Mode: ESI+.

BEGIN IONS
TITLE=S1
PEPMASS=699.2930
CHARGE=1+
361.1407 100
225.0148 86 C11H6NaO4+
224.0071 51
362.1441 24
226.0179 10
243.0257 5 C11H8NaO5+
END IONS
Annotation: The ion is C42H44NaO8+. Likely class: Prenol lipids. Confidence 0.98. Elutes at 7.6 min.

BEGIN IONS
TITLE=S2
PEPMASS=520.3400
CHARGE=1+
184.0726 100 C5H15NO4P+
520.3395 23 precursor
104.1066 22 C5H14NO+
124.9999 8 C2H6O4P+
185.0760 5
86.0965 4 C5H12N+
502.3272 4 C26H49NO6P+ (loss of H2O)
END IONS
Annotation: Lipid: LPC 18:2 (C26H50NO7P, [M+H]+). The chain is known only by its carbons and double bonds. Elutes at 6.8 min.

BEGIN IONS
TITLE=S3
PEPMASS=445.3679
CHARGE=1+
139.0747 100 C8H11O2+
417.3726 16 C28H49O2+ (loss of CO)
165.0541 16 C9H9O3+
95.0859 14 C7H11+
307.2968 14 C21H39O+
149.1315 14 C11H17+
165.0904 12 C10H13O2+
140.0774 11
163.1462 11 C12H19+
151.0752 11 C9H11O2+
END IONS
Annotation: The ion is C29H49O3+. Confidence 0.98. Elutes at 10.7 min.
Ranked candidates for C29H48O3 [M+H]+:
8% Cc1c(C)c2c(c(C=O)c1O)CCC(C)(CCCC(C)CCCC(C)CCCC(C)C)O2
4% CC(=CCC1=C(C)C(=O)C2(C)OC2(C)C1=O)CCCC(C)CCCC(C)CCCC(C)C
88% other

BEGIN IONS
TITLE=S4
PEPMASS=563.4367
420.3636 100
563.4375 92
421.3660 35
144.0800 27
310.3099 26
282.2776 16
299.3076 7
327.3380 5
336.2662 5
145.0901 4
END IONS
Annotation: Unknown. Elutes at 8.6 min.

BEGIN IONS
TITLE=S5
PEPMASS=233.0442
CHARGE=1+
218.0205 100
173.0230 88
134.0358 44
162.0301 42
233.0437 31 precursor
190.0267 19
145.0281 14 C9H5O2+ (loss of C3H4O3)
217.0121 14
219.0239 10
161.0247 9
END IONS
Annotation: C12H9O5+; most likely C12H8O5 as [M+H]+. No structure assigned. Confidence 0.99. Elutes at 6.6 min.
Ranked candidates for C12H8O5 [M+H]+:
5% 8-Hydroxybergapten, COc1c2ccoc2c(O)c2oc(=O)ccc12
5% 5-Hydroxyxanthotoxin, COc1c2occc2c(O)c2ccc(=O)oc12
3% 6-hydroxy-5-methoxyfuro[2,3-h]chromen-2-one, COc1c(O)c2occc2c2oc(=O)ccc12 (in silico)
87% other

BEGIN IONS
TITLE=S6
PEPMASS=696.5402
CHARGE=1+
262.2528 100 C18H32N+
516.4786 22 C34H62NO2+
263.2566 20
250.2529 18 C17H32N+
534.4886 8 C34H64NO3+
696.5438 8 precursor
518.4885 8 C34H64NO2+
517.4826 7
597.4844 7 C39H65O4+ (loss of CH9NO4)
504.4787 7 C33H62NO2+
END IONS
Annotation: C40H74NO8+; most likely C40H73NO8 as [M+H]+. No structure assigned. Likely class: Sphingolipids. Confidence 0.98. Elutes at 9.9 min.

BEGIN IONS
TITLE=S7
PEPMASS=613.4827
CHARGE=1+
613.4814 100 precursor
335.2582 29 C21H35O3+
261.2187 16 C18H29O+
595.4722 15 C39H63O4+ (loss of H2O)
337.2695 12
135.1175 11 C10H15+
521.4340 10 C36H57O2+ (loss of C3H8O3)
336.2658 10
159.1168 10 C12H15+
95.0862 10 C7H11+
END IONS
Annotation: C39H65O5+; most likely C39H64O5 as [M+H]+. No structure assigned. Likely class: Glycerolipids. Confidence 0.95. Elutes at 9.6 min.

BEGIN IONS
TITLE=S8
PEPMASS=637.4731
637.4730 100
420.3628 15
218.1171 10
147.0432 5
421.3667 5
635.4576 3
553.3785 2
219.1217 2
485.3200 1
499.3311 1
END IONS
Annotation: No annotation. Elutes at 7.9 min.

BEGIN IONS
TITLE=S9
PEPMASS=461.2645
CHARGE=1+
335.2573 100 C21H35O3+
336.2608 22
127.0132 12
95.0853 10 C7H11+
109.1000 10 C8H13+
98.9842 8 H4O4P+
121.1003 8 C9H13+
135.1169 7 C10H15+
261.2221 7 C18H29O+
183.0369 6
END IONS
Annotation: C23H42O7P+; most likely C23H41O7P as [M+H]+. No structure assigned. Confidence 1.00. Elutes at 7.0 min.
Ranked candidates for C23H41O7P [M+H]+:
44% CCC=CCC=CCC=CCCCCCCCC(=O)OCC(O)COP(=O)(O)OCC
4% CCC=CCC=CCC=CCCCCCCCC(=O)OC(CO)COP(=O)(O)OCC (in silico)
52% other

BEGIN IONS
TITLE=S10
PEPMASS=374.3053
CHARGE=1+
374.3042 100 precursor
288.2687 43 C20H34N+ (loss of C4H6O2)
206.1165 17 C12H16NO2+
289.2724 8
120.0804 7 C8H10N+
121.0884 6
178.0867 5 C10H12NO2+
220.2035 5 C15H26N+
134.0953 4 C9H12N+
END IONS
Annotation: The ion is C24H40NO2+. Confidence 0.97. Elutes at 6.7 min.

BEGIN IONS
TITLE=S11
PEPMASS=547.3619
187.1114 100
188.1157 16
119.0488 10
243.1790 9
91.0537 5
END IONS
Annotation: No confident match or formula. Elutes at 8.5 min.

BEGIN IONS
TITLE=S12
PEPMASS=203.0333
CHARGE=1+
147.0434 100 C9H7O2+ (loss of C2O2)
203.0333 33 precursor
131.0485 19 C9H7O+ (loss of C2O3)
91.0545 19
119.0487 12 C8H7O+ (loss of C3O3)
159.0434 9 C10H7O2+ (loss of CO2)
148.0466 8
END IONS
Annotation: The ion is C11H7O4+. Confidence 1.00. Elutes at 8.0 min.

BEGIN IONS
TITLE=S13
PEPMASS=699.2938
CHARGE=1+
361.1411 100
225.0151 40 C11H6NaO4+
224.0075 29
362.1445 22
379.1517 8
226.0187 5
END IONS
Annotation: The ion is C42H44NaO8+. Likely class: Prenol lipids. Confidence 0.98. Elutes at 8.0 min.

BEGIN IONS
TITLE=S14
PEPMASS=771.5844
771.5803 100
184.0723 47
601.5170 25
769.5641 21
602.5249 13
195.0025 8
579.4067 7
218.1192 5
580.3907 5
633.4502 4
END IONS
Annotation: No annotation. Elutes at 9.4 min.

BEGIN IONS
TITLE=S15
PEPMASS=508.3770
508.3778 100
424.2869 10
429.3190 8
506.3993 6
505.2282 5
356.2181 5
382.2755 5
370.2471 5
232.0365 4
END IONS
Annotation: Not annotated. Elutes at 7.1 min.

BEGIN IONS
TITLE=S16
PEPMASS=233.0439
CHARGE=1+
218.0205 100
173.0222 81
134.0353 36
162.0306 35
233.0434 28 precursor
190.0260 19
145.0274 13 C9H5O2+ (loss of C3H4O3)
217.0126 10
219.0236 10
161.0224 8 C9H5O3+ (loss of C3H4O2)
END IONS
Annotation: The ion is C12H9O5+. Confidence 1.00. Elutes at 7.9 min.

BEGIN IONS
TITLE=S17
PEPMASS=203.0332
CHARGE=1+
147.0431 100 C9H7O2+ (loss of C2O2)
203.0326 20 precursor
129.0328 13 C9H5O+ (loss of C2H2O3)
175.0379 11 C10H7O3+ (loss of CO)
131.0484 8 C9H7O+ (loss of C2O3)
148.0468 7
91.0541 6
END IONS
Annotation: The ion is C11H7O4+. Confidence 1.00. Elutes at 7.6 min.

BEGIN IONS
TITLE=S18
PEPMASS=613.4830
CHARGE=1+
613.4830 100 precursor
335.2573 37 C21H35O3+
261.2206 24 C18H29O+
135.1163 15 C10H15+
595.4722 14 C39H63O4+ (loss of H2O)
259.2047 13 C18H27O+
133.1008 13 C10H13+
109.1006 12 C8H13+
337.2733 11 C21H37O3+
147.1161 11 C11H15+
END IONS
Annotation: C39H65O5+; most likely C39H64O5 as [M+H]+. No structure assigned. Likely class: Glycerolipids. Confidence 0.95. Elutes at 10.1 min.

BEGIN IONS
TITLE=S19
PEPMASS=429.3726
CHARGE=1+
165.0903 100 C10H13O2+
205.1216 19 C13H17O2+
177.0900 18 C11H13O2+
191.1058 17 C12H15O2+
166.0941 15
163.1111 14 C11H15O+
429.3711 13 precursor
149.0954 12 C10H13O+
219.1376 10 C14H19O2+
137.0940 7
END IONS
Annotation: The ion is C29H49O2+. Likely class: Prenol lipids. Confidence 0.99. Elutes at 10.5 min.
Ranked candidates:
12% Cc1c(C)c2c(c(C)c1O)C=CC(C)(CCCC(C)CCCC(C)CCCC(C)C)O2 as [M+H]+
9% Tocopherylquinone, CC1=C(C)C(=O)C(CCC(C)(O)CCCC(C)CCCC(C)CCCC(C)C)=C(C)C1=O as [M+H-H2O]+
4% Cc1c(C)c2c(c(C)c1O)CCC(C)(CCCC(C)CCCC(C)CCCC(C)(C)O)O2 as [M+H-H2O]+
3% 13-hydroxy-alpha-tocopherol, Cc1c(C)c2c(c(C)c1O)CCC(C)(CCCC(C)CCCC(C)CCCC(C)CO)O2 as [M+H-H2O]+
72% other

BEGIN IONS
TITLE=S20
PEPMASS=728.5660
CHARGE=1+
276.2682 100 C19H34N+
530.4932 38 C35H64NO2+
601.5234 26
262.2533 25 C18H32N+
277.2692 24
548.5029 22 C35H66NO3+
599.5050 17 C39H67O4+
602.5237 13
518.4896 13 C34H64NO2+
264.2693 9 C18H34N+
END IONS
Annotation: C41H78NO9+; most likely C41H77NO9 as [M+H]+. No structure assigned. Confidence 0.94. Elutes at 10.2 min.

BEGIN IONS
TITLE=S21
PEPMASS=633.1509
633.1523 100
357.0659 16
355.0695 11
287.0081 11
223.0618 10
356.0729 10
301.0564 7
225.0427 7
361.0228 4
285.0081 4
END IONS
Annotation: Not annotated. Elutes at 9.5 min.

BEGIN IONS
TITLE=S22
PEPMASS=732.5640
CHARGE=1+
552.4991 100 C34H66NO4+
570.5086 38 C34H68NO5+
280.2627 37 C18H34NO+
553.5035 28
262.2530 21 C18H32N+
571.5085 18 C38H67O3+
534.4921 18
298.2728 16 C18H36NO2+
535.4973 9
263.2418 8
END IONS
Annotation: C40H78NO10+; most likely C40H77NO10 as [M+H]+. No structure assigned. Likely class: Sphingolipids. Confidence 0.99. Elutes at 9.6 min.

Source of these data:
Source given for the study: food metagenome
Acquired on: maXis
Preparation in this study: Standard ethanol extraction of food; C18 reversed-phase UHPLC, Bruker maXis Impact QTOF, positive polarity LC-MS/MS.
Extract: ethanol
Method: C18 UHPLC, positive mode, maXis Impact
Material: Lemon_peel
Dataset: GFOP - Food - plate26 fruit/veg mixed
Keywords: GFOP, food, fruit, mixed foods
